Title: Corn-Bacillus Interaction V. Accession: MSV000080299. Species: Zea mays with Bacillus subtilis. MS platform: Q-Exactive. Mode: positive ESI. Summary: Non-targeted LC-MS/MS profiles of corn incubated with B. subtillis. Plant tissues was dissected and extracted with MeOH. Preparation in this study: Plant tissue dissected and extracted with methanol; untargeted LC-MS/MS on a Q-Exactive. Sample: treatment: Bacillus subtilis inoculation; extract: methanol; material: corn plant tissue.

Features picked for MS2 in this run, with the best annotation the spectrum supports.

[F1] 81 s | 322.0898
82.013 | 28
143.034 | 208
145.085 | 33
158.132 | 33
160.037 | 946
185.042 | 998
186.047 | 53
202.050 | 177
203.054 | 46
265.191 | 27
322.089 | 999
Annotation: C13H17NNaO7+; most likely C13H17NO7 as [M+Na]+. No structure assigned. Estimated probability 0.99.
Ranked candidates for C13H17NO7 [M+Na]+: 0.36 anthraniloyl-O-glucose, Nc1ccccc1C(=O)OC1OC(CO)C(O)C(O)C1O | 0.07 O=C(O)c1ccccc1NC1OC(CO)C(O)C(O)C1O | 0.57 something else
Peak formulas, by exact mass: 322.089 = C13H17NNaO7+ (precursor) | 202.050 = C11H8NO3+ | 185.042 = C6H10NaO5+ | 160.037 = C7H7NNaO2+ | 143.034 = C6H7O4+

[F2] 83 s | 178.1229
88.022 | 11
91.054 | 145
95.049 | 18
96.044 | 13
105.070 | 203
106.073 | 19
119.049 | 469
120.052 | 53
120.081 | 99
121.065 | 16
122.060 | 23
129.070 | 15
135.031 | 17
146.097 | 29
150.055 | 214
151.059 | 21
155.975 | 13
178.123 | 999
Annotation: Composition C11H16NO+; not identified further. Estimated probability 0.96.
Ranked candidates for C11H16NO [M]+: 0.30 [(E)-2-(4-hydroxyphenyl)ethenyl]-trimethylazanium, C[N+](C)(C)C=Cc1ccc(O)cc1 | 0.70 something else
Peak formulas, by exact mass: 178.123 = C11H16NO+ (precursor) | 146.097 = C10H12N+ (CH4O lost) | 122.060 = C7H8NO+ (C4H8 lost) | 120.081 = C8H10N+ (C3H6O lost) | 119.049 = C8H7O+ (C3H9N lost) | 105.070 = C8H9+ (C3H7NO lost) | 91.054 = C7H7+ (C4H9NO lost)

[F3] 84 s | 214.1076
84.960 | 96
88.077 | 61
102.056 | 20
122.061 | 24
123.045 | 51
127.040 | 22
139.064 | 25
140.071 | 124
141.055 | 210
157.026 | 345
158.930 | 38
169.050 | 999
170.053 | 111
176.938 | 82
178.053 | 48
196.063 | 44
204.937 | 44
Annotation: Composition C10H16NO4+; not identified further. Estimated probability 1.00.
Ranked candidates for C10H12O4 [M+NH4]+: 0.22 Maltyl isobutyrate, Cc1occc(=O)c1OC(=O)C(C)C | 0.78 something else
Peak formulas, by exact mass: 169.050 = C8H9O4+ (C2H7N lost) | 141.055 = C7H9O3+ (C3H7NO lost)

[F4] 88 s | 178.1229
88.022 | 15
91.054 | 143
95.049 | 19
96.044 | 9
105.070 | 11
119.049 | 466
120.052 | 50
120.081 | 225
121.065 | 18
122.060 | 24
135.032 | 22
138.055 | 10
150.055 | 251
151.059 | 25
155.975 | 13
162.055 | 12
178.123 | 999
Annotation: Composition C11H16NO+; not identified further. Estimated probability 0.96.
Ranked candidates for C11H16NO [M]+: 0.30 [(E)-2-(4-hydroxyphenyl)ethenyl]-trimethylazanium, C[N+](C)(C)C=Cc1ccc(O)cc1 | 0.70 something else
Peak formulas, by exact mass: 178.123 = C11H16NO+ (precursor) | 122.060 = C7H8NO+ (C4H8 lost) | 120.081 = C8H10N+ (C3H6O lost) | 119.049 = C8H7O+ (C3H9N lost) | 95.049 = C6H7O+ (C5H9N lost) | 91.054 = C7H7+ (C4H9NO lost)

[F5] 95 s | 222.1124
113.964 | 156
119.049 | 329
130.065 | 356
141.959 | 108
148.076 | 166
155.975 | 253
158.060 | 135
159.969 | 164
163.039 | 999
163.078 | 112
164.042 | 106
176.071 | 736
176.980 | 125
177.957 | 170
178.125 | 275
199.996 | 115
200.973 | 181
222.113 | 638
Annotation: Composition C12H16NO3+; not identified further. Estimated probability 0.97.
Peak formulas, by exact mass: 222.113 = C12H16NO3+ (precursor) | 176.071 = C10H10NO2+ (C2H6O lost) | 163.039 = C9H7O3+ (C3H9N lost) | 158.060 = C10H8NO+ (C2H8O2 lost) | 148.076 = C9H10NO+ (C3H6O2 lost) | 130.065 = C9H8N+ (C3H8O3 lost) | 119.049 = C8H7O+

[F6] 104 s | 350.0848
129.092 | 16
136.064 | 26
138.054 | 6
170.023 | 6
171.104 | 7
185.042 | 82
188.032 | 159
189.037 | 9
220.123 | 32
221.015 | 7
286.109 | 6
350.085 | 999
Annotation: C14H17NNaO8+; most likely C14H17NO8 as [M+Na]+. No structure assigned. Estimated probability 0.96.
Peak formulas, by exact mass: 350.085 = C14H17NNaO8+ (precursor) | 188.032 = C8H7NNaO3+ | 185.042 = C6H10NaO5+ | 129.092 = C7H13O2+

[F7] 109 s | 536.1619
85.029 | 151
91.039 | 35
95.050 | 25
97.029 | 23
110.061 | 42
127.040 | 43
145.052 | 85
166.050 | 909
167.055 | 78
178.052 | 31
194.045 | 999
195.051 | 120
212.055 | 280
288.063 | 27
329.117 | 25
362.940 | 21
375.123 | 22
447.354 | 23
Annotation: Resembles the [M+H]+ spectrum of DIMBOA + O-Hex (COc1ccc2c(c1)OC(OC1OC(CO)C(O)C(O)C1O)C(=O)N2O, m/z 374.1082); the precursor differs by +C6H10O5. Ion C21H30NO15+, neutral C21H29NO15. The formula is firmer than the structure.
Peak formulas, by exact mass: 212.055 = C9H10NO5+ | 194.045 = C9H8NO4+ | 166.050 = C8H8NO3+ | 95.050 = C6H7O+ | 85.029 = C4H5O2+

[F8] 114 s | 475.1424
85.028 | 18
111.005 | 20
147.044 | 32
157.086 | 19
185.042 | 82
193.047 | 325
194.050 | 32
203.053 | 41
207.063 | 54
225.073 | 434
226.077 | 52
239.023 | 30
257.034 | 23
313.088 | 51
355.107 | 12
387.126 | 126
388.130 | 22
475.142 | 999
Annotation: C18H28NaO13+; most likely C18H28O13 as [M+Na]+. No structure assigned. Estimated probability 0.97.
Peak formulas, by exact mass: 475.142 = C18H28NaO13+ (precursor) | 387.126 = C15H24NaO10+ (C3H4O3 lost) | 313.088 = C12H18NaO8+ | 225.073 = C9H14NaO5+ | 207.063 = C9H12NaO4+ | 203.053 = C6H12NaO6+ | 193.047 = C8H10NaO4+ | 185.042 = C6H10NaO5+ | 157.086 = C8H13O3+ | 147.044 = C9H7O2+ | 111.005 = C3H4NaO3+ | 85.028 = C4H5O2+

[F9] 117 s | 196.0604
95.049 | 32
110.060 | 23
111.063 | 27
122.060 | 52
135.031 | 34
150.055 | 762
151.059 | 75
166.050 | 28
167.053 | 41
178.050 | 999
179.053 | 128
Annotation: Composition C9H10NO4+; not identified further. Estimated probability 1.00.
Peak formulas, by exact mass: 178.050 = C9H8NO3+ (H2O lost) | 150.055 = C8H8NO2+ (CH2O2 lost) | 122.060 = C7H8NO+ (C2H2O3 lost)

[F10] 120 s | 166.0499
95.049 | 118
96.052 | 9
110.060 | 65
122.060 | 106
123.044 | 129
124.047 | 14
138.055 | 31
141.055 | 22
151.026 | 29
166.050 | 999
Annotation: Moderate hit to Coixol, COc1ccc2[nH]c(=O)oc2c1; C8H7NO3 as [M+H]+. The formula is firmer than the structure.
Peak formulas, by exact mass: 166.050 = C8H8NO3+ (precursor) | 151.026 = C7H5NO3+• | 138.055 = C7H8NO2+ (CO lost) | 123.044 = C7H7O2+ (HNCO lost) | 122.060 = C7H8NO+ (CO2 lost) | 110.060 = C6H8NO+ (C2O2 lost) | 95.049 = C6H7O+ (C2HNO2 lost)

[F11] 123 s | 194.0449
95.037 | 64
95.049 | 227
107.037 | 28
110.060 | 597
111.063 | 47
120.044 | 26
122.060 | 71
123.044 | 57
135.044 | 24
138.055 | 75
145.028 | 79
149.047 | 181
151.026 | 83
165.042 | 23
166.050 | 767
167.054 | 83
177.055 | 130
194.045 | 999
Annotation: Composition C9H8NO4+; not identified further. May be an in-source fragment. Estimated probability 1.00.
Peak formulas, by exact mass: 194.045 = C9H8NO4+ (precursor) | 166.050 = C8H8NO3+ (CO lost) | 151.026 = C7H5NO3+• | 149.047 = C8H7NO2+• | 138.055 = C7H8NO2+ (C2O2 lost) | 123.044 = C7H7O2+ (C2HNO2 lost) | 122.060 = C7H8NO+ (C2O3 lost) | 110.060 = C6H8NO+ (C3O3 lost) | 95.049 = C6H7O+ (C3HNO3 lost)

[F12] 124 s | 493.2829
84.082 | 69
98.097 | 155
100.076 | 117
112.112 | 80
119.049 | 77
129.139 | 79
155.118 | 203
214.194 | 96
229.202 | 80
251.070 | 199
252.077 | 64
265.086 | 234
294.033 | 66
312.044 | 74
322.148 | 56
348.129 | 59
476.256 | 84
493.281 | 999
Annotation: C28H37N4O4+; most likely C28H36N4O4 as [M+H]+. No structure assigned. Estimated probability 0.95.
Ranked candidates for C28H36N4O4 [M+H]+: 0.28 O=C1C2c3cc(ccc3OC2c2ccc(O)cc2)C2CC(O)=NCCCN1CCCCNCCCN2 | 0.17 O=C1CC2NCCCNCCCCN(CCCN1)C(=O)C=Cc1ccc(O)c(c1)Oc1ccc2cc1 | 0.05 O=C1CC2NCCCCNCCCN(CCCN1)C(=O)C1c3cc2ccc3OC1c1ccc(O)cc1 | 0.04 O=C1CC2NCCCNCCCCN(CCCN1)C(=O)C1c3c(cccc32)OC1c1ccc(O)cc1 | 0.46 something else
Peak formulas, by exact mass: 493.281 = C28H37N4O4+ (precursor) | 476.256 = C28H34N3O4+ (NH3 lost) | 265.086 = C17H13O3+ | 252.077 = C14H10N3O2+ | 251.070 = C16H11O3+ | 229.202 = C11H25N4O+ | 155.118 = C8H15N2O+ | 129.139 = C7H17N2+ | 119.049 = C8H7O+ | 112.112 = C7H14N+ | 100.076 = C5H10NO+ | 98.097 = C6H12N+ | 84.082 = C5H10N+

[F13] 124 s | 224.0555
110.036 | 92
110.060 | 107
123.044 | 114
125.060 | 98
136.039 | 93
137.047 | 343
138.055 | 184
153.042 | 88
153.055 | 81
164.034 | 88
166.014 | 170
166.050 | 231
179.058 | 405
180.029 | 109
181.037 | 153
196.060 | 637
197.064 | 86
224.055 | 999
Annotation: Composition C10H10NO5+; not identified further. Estimated probability 1.00.
Peak formulas, by exact mass: 224.055 = C10H10NO5+ (precursor) | 196.060 = C9H10NO4+ (CO lost) | 181.037 = C8H7NO4+• | 180.029 = C8H6NO4+ (C2H4O lost) | 179.058 = C9H9NO3+• | 166.050 = C8H8NO3+ (C2H2O2 lost) | 166.014 = C7H4NO4+ (C3H6O lost) | 164.034 = C8H6NO3+ (C2H4O2 lost) | 153.055 = C8H9O3+ (C2HNO2 lost) | 153.042 = C7H7NO3+• | 138.055 = C7H8NO2+ (C3H2O3 lost) | 137.047 = C7H7NO2+• | 136.039 = C7H6NO2+ (C3H4O3 lost) | 125.060 = C7H9O2+ (C3HNO3 lost) | 123.044 = C7H7O2+ | 110.060 = C6H8NO+ | 110.036 = C6H6O2+•

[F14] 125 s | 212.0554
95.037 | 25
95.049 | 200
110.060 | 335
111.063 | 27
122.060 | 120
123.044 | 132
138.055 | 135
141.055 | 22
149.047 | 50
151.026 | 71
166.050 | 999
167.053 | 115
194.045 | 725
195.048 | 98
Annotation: Composition C9H10NO5+; not identified further. Estimated probability 1.00.
Peak formulas, by exact mass: 194.045 = C9H8NO4+ (H2O lost) | 166.050 = C8H8NO3+ (CH2O2 lost) | 138.055 = C7H8NO2+ (C2H2O3 lost) | 123.044 = C7H7O2+ (C2H3NO3 lost) | 122.060 = C7H8NO+ (C2H2O4 lost) | 110.060 = C6H8NO+ | 95.049 = C6H7O+

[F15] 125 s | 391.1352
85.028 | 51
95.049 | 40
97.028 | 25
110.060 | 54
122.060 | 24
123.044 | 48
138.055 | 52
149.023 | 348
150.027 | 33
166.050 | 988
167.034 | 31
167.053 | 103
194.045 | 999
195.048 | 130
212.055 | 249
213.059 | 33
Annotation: [M+NH4]+ of C15H19NO10: DIMBOA + O-Hex, COc1ccc2c(c1)OC(OC1OC(CO)C(O)C(O)C1O)C(=O)N2O, or an isomer much like it. Estimated probability 0.90.
Ranked candidates for C15H19NO10 [M+NH4]+: 0.90 DIMBOA + O-Hex, COc1ccc2c(c1)OC(OC1OC(CO)C(O)C(O)C1O)C(=O)N2O | 0.10 something else
Peak formulas, by exact mass: 212.055 = C9H10NO5+ | 194.045 = C9H8NO4+ | 166.050 = C8H8NO3+ | 149.023 = C8H5O3+ | 138.055 = C7H8NO2+ | 123.044 = C7H7O2+ | 110.060 = C6H8NO+ | 85.028 = C4H5O2+

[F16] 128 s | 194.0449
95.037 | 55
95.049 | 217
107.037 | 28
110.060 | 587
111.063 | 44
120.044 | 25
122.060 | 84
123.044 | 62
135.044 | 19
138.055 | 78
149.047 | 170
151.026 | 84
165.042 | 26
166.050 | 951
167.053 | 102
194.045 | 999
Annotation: Composition C9H8NO4+; not identified further. Estimated probability 1.00.
Peak formulas, by exact mass: 194.045 = C9H8NO4+ (precursor) | 166.050 = C8H8NO3+ (CO lost) | 149.047 = C8H7NO2+• | 138.055 = C7H8NO2+ (C2O2 lost) | 123.044 = C7H7O2+ (C2HNO2 lost) | 122.060 = C7H8NO+ (C2O3 lost) | 110.060 = C6H8NO+ (C3O3 lost) | 95.049 = C6H7O+ (C3HNO3 lost)

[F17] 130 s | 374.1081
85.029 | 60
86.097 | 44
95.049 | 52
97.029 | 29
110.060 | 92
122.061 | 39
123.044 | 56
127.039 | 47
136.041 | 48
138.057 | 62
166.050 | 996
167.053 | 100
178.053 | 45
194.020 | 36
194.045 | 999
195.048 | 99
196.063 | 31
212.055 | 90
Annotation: Level 3: C15H19NO10 | [M+H]+ | DIMBOA + O-Hex or isomer | COc1ccc2c(c1)OC(OC1OC(CO)C(O)C(O)C1O)C(=O)N2O.
Peak formulas, by exact mass: 212.055 = C9H10NO5+ | 194.045 = C9H8NO4+ | 166.050 = C8H8NO3+ | 110.060 = C6H8NO+ | 95.049 = C6H7O+ | 85.029 = C4H5O2+

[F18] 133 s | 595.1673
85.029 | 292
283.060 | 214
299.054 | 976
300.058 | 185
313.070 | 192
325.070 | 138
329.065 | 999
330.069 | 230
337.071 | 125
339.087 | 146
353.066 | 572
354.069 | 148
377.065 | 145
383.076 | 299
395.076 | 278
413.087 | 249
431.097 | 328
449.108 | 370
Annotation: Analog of isovitexin 2''-O-rhamnoside (CC1OC(OC2C(c3c(O)cc4oc(-c5ccc(O)cc5)cc(=O)c4c3O)OC(CO)C(O)C2O)C(O)C(O)C1O); mass difference +15.9949, +O. Ion C27H31O15+, neutral C27H30O15. Most simply an extra oxygen (hydroxylated or oxidized form), position undetermined.
Peak formulas, by exact mass: 449.108 = C21H21O11+ | 431.097 = C21H19O10+ | 413.087 = C21H17O9+ | 383.076 = C20H15O8+ | 353.066 = C19H13O7+ | 339.087 = C19H15O6+ | 337.071 = C19H13O6+ | 329.065 = C17H13O7+ | 325.070 = C18H13O6+ | 313.070 = C17H13O6+ | 299.054 = C16H11O6+ | 283.060 = C16H11O5+ | 85.029 = C4H5O2+

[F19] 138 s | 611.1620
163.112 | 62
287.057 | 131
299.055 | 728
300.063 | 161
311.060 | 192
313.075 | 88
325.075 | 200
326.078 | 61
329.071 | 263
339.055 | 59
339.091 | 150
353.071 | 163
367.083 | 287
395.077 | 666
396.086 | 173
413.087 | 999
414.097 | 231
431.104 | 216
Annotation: Composition C27H31O16+; not identified further. Class: Flavonoids. Estimated probability 1.00.
Peak formulas, by exact mass: 431.104 = C14H23O15+ | 413.087 = C21H17O9+ | 396.086 = C21H16O8+• | 367.083 = C20H15O7+ | 353.071 = C12H17O12+ | 339.091 = C12H19O11+ | 339.055 = C11H15O12+ | 329.071 = C10H17O12+ | 325.075 = C11H17O11+ | 311.060 = C10H15O11+ | 300.063 = C16H12O6+• | 299.055 = C16H11O6+ | 163.112 = C11H15O+

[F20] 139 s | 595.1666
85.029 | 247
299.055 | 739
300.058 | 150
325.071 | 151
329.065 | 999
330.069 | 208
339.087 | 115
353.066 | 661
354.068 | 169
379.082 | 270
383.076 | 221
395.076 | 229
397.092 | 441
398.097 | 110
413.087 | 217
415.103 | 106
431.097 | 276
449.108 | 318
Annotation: Level 3: related to the [M+H-H2O]+ ion of Neoeriocitrin, CC1OC(OC2C(Oc3cc(O)c4c(c3)OC(c3ccc(O)c(O)c3)CC4=O)OC(CO)C(O)C2O)C(O)C(O)C1O, with +O (+15.9949 Da). That gives C27H31O15+. Probably an extra oxygen (hydroxylated or oxidized form); the site is not known. Treat the relationship as a lead only.
Peak formulas, by exact mass: 449.108 = C21H21O11+ | 431.097 = C21H19O10+ | 415.103 = C21H19O9+ | 413.087 = C21H17O9+ | 397.092 = C21H17O8+ | 383.076 = C20H15O8+ | 353.066 = C19H13O7+ | 339.087 = C19H15O6+ | 329.065 = C17H13O7+ | 325.071 = C18H13O6+ | 299.055 = C16H11O6+ | 85.029 = C4H5O2+

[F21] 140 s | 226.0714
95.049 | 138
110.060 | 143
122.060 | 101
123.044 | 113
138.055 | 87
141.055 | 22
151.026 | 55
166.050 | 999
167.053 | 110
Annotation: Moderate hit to HDMBOA, c1c(OC)ccc2c1OC(O)C(=O)N2OC; C10H11NO5 as [M+H]+. The formula is firmer than the structure.
Peak formulas, by exact mass: 166.050 = C8H8NO3+ (C2H4O2 lost) | 138.055 = C7H8NO2+ (C3H4O3 lost) | 122.060 = C7H8NO+ | 110.060 = C6H8NO+

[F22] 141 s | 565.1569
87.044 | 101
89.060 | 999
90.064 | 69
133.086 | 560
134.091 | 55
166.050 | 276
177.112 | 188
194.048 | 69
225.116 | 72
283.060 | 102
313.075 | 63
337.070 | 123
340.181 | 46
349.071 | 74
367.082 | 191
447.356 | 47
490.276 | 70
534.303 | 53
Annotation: C26H29O14+; most likely C26H28O14 as [M+H]+. No structure assigned. Estimated probability 0.95.
Peak formulas, by exact mass: 367.082 = C20H15O7+ | 337.070 = C19H13O6+ | 283.060 = C16H11O5+ | 177.112 = C8H17O4+ | 133.086 = C6H13O3+ | 89.060 = C4H9O2+ | 87.044 = C4H7O2+

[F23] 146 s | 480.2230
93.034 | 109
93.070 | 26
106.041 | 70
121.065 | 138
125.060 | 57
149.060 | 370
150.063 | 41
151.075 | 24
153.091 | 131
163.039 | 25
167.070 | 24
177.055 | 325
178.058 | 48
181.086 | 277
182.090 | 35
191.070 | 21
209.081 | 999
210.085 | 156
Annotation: C24H34NO9+; most likely C24H30O9 as [M+NH4]+. No structure assigned. Estimated probability 0.96.
Peak formulas, by exact mass: 209.081 = C11H13O4+ | 181.086 = C10H13O3+ | 177.055 = C10H9O3+ | 153.091 = C9H13O2+ | 149.060 = C9H9O2+ | 125.060 = C7H9O2+ | 121.065 = C8H9O+ | 93.034 = C6H5O+

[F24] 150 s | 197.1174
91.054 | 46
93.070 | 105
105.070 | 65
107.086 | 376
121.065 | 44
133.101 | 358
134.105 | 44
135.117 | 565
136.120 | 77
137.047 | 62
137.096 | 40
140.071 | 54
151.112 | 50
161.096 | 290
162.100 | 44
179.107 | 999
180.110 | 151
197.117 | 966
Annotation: [M+H]+ of Loliolide (C11H16O3); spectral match. CC1(C)CC(O)CC2(C)OC(=O)C=C12 No standard was run, so an isomer is possible.
Peak formulas, by exact mass: 197.117 = C11H17O3+ (precursor) | 179.107 = C11H15O2+ (H2O lost) | 161.096 = C11H13O+ (2 H2O lost) | 151.112 = C10H15O+ (CH2O2 lost) | 137.096 = C9H13O+ (C2H4O2 lost) | 135.117 = C10H15+ (CH2O3 lost) | 133.101 = C10H13+ (CH2O2 + H2O lost) | 121.065 = C8H9O+ (C3H8O2 lost) | 107.086 = C8H11+ (C3H6O3 lost) | 105.070 = C8H9+ (C3H8O3 lost) | 93.070 = C7H9+ | 91.054 = C7H7+

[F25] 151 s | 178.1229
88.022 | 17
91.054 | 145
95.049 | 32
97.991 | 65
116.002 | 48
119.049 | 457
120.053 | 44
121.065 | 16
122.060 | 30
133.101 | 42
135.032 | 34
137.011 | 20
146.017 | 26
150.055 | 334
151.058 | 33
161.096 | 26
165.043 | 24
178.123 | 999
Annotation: Composition C11H16NO+; not identified further. Estimated probability 0.96.
Peak formulas, by exact mass: 178.123 = C11H16NO+ (precursor) | 161.096 = C11H13O+ (NH3 lost) | 133.101 = C10H13+ (CH3NO lost) | 122.060 = C7H8NO+ (C4H8 lost) | 119.049 = C8H7O+ (C3H9N lost) | 95.049 = C6H7O+ (C5H9N lost) | 91.054 = C7H7+ (C4H9NO lost)

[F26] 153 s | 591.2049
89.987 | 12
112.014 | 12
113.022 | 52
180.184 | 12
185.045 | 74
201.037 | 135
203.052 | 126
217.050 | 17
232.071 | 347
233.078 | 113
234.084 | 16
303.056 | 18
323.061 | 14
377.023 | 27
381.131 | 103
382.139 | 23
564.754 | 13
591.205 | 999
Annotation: C27H36NaO13+; most likely C27H36O13 as [M+Na]+. No structure assigned. Estimated probability 0.93.
Ranked candidates for C27H36O13 [M+Na]+: 0.46 Guaiacylglycerol beta-sinapyl ether 7-O-glucoside, COc1cc(C(OC2OC(CO)C(O)C(O)C2O)C(CO)Oc2c(OC)cc(C=CCO)cc2OC)ccc1O | 0.13 COc1cc(C=CCO)ccc1OC(CO)C(OC1OC(CO)C(O)C(O)C1O)c1cc(OC)c(O)c(OC)c1 | 0.06 Citrusin B, COc1cc(C(O)C(CO)Oc2c(OC)cc(C=CCO)cc2OC)ccc1OC1OC(CO)C(O)C(O)C1O | 0.35 something else
Peak formulas, by exact mass: 591.205 = C27H36NaO13+ (precursor) | 381.131 = C20H22NaO6+ | 323.061 = C11H15O11+ | 303.056 = C8H15O12+ | 233.078 = C11H14NaO4+ | 232.071 = C11H13NaO4+• | 217.050 = C12H9O4+ | 203.052 = C6H12NaO6+ | 201.037 = C6H10NaO6+ | 185.045 = C8H9O5+

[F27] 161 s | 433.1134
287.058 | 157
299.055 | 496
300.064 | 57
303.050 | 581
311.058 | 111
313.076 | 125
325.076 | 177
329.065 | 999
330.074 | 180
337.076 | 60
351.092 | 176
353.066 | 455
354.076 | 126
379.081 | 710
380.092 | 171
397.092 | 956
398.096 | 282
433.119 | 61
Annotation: Composition C21H21O10+; not identified further. Class: Flavonoids. Estimated probability 1.00.
Peak formulas, by exact mass: 397.092 = C21H17O8+ (2 H2O lost) | 379.081 = C21H15O7+ (3 H2O lost) | 353.066 = C19H13O7+ (C2H8O3 lost) | 330.074 = C17H14O7+• | 329.065 = C17H13O7+ | 303.050 = C15H11O7+ | 299.055 = C16H11O6+

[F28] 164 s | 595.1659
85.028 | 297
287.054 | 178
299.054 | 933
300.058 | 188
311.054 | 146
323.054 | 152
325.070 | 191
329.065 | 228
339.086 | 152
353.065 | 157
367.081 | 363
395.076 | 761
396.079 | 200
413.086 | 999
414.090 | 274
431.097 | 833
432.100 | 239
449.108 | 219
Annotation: Composition C27H31O15+; not identified further. Estimated probability 1.00.
Peak formulas, by exact mass: 449.108 = C21H21O11+ | 431.097 = C21H19O10+ | 413.086 = C21H17O9+ | 367.081 = C20H15O7+ | 353.065 = C19H13O7+ | 339.086 = C19H15O6+ | 329.065 = C17H13O7+ | 325.070 = C18H13O6+ | 323.054 = C18H11O6+ | 311.054 = C17H11O6+ | 299.054 = C16H11O6+ | 287.054 = C15H11O6+ | 85.028 = C4H5O2+

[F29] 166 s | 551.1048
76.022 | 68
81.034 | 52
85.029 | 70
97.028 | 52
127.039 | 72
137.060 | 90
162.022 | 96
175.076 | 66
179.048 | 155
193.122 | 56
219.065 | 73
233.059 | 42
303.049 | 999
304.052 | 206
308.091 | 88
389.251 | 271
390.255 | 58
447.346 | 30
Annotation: C24H22O15, [M+H]+: Quercetin 3-O-malonylglucoside or an isomer (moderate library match). O=C(O)CC(=O)OCC1OC(Oc2c(-c3ccc(O)c(O)c3)oc3cc(O)cc(O)c3c2=O)C(O)C(O)C1O.
Peak formulas, by exact mass: 303.049 = C15H11O7+ | 127.039 = C6H7O3+ | 97.028 = C5H5O2+ | 85.029 = C4H5O2+ | 81.034 = C5H5O+
